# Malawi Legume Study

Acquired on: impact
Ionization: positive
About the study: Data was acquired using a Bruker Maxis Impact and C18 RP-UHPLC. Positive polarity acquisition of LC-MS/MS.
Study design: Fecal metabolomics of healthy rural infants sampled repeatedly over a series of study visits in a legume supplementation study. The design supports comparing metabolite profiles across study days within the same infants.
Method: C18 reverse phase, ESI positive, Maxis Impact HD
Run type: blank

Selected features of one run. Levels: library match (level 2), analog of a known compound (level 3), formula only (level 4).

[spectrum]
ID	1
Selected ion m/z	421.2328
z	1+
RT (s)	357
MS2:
421.233,100% (C18H39NaO7P+ precursor)
321.145,14% (C12H27NaO6P+ (loss of C6H12O))
146.983,7% (C2H5NaO4P+)
221.056,5%
322.146,2%
205.042,1%
412.198,1%
365.013,1%
404.233,1%
397.011,1%
227.945,1%
254.155,1%
337.202,1%
219.035,1%
Call: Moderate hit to Tri(butoxyethyl)phosphate, CCCCOCCOP(=O)(OCCOCCCC)OCCOCCCC; C18H39O7P as [M+Na]+. The formula is firmer than the structure.

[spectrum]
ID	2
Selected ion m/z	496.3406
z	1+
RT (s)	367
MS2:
496.340,100% (C24H51NO7P+ precursor)
184.072,44% (C5H15NO4P+)
104.108,34% (C5H14NO+)
313.270,18%
316.969,13%
279.101,11%
307.184,11%
331.209,11%
406.223,11%
448.054,11%
476.537,11%
142.024,10%
86.096,10% (C5H12N+)
428.868,9%
Call: [M+H]+ of LPC 16:0, C24H50NO7P (rule-based lipid annotation).

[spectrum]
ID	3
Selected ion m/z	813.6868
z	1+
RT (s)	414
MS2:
184.074,100% (C5H15NO4P+)
813.691,21% (C47H94N2O6P+ precursor)
185.078,7%
552.543,6%
138.052,4%
152.889,3%
459.411,3%
186.084,2%
638.488,2%
810.643,2%
210.965,2%
312.991,2%
367.160,2%
124.995,2%
Call: Fragments are those of a sphingomyelin. Mass fits SM 42:2;O2, C47H93N2O6P, as [M+H]+. Only the total of carbons and double bonds is known.

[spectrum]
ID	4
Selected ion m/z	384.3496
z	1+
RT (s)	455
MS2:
338.341,100% (C22H44NO+ (loss of CH2O2))
97.104,33%
339.351,23%
321.328,17%
133.104,12%
212.176,11%
185.076,9%
114.096,9%
278.270,9%
177.911,9%
95.080,8%
313.206,8%
338.294,8%
190.924,7%
Call: Ion formula C23H46NO3+; adduct and structure open. Confidence 0.94.
